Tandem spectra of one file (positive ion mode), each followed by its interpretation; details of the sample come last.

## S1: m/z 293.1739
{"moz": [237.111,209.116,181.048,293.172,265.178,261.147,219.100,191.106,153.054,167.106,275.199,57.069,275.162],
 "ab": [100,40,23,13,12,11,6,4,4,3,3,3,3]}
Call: Ion C17H25O4+, likely [M+H]+ of C17H24O4; structure open. (p = 0.82). Retention time: 9.0 min.
Peak formulas, by exact mass: 293.172 C17H25O4+ precursor | 265.178 C16H25O3+ loss of CO | 261.147 C16H21O3+ loss of CH4O | 237.111 C13H17O4+ loss of C4H8 | 219.100 C13H15O3+ loss of C4H10O | 209.116 C12H17O3+ loss of C5H8O | 191.106 C12H15O2+ | 181.048 C9H9O4+

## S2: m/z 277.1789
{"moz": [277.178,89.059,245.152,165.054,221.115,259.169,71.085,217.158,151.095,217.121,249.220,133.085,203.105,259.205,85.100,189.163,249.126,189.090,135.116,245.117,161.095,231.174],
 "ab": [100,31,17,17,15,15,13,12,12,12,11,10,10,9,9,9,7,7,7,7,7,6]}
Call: Ion C17H25O3+, likely [M+H]+ of C17H24O3; structure open. (p = 0.92). Retention time: 9.0 min.
Structure candidates for C17H24O3 [M+H]+, most likely first: 3,5-Di-tert-butyl-4-hydroxycinnamic acid, (E)-, CC(C)(C)c1cc(C=CC(=O)O)cc(C(C)(C)C)c1O: 0.38 | COC(C(=O)O)c1ccc2c(c1)C(C)(C)CCC2(C)C: 0.04 | none of these: 0.58
Peak formulas, by exact mass: 277.178 C17H25O3+ precursor | 259.169 C17H23O2+ loss of H2O | 245.152 C16H21O2+ loss of CH4O | 221.115 C13H17O3+ loss of C4H8 | 217.158 C15H21O+ loss of C2H4O2 | 217.121 C14H17O2+ loss of C3H8O | 203.105 C13H15O2+ loss of C4H10O | 189.163 C14H21+ loss of C3H4O3 | 189.090 C12H13O2+ loss of C5H12O | 165.054 C9H9O3+ | 161.095 C11H13O+ | 135.116 C10H15+ | 85.100 C6H13+ | 71.085 C5H11+

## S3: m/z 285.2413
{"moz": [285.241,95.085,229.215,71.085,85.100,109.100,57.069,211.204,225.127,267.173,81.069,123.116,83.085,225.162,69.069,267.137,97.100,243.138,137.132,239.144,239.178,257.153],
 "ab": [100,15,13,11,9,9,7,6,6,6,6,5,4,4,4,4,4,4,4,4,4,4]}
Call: Composition C17H33O3+; not identified further. (p = 1.00). Retention time: 9.0 min.
Peak formulas, by exact mass: 285.241 C17H33O3+ precursor | 229.215 C14H29O2+ loss of C3H4O | 211.204 C14H27O+ loss of C3H6O2 | 137.132 C10H17+ | 123.116 C9H15+ | 109.100 C8H13+ | 97.100 C7H13+ | 95.085 C7H11+ | 85.100 C6H13+ | 83.085 C6H11+ | 81.069 C6H9+ | 71.085 C5H11+ | 69.069 C5H9+ | 57.069 C4H9+

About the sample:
Source given for the study: environmental samples
Instrument: LTQ Orbitrap Elite
Sample: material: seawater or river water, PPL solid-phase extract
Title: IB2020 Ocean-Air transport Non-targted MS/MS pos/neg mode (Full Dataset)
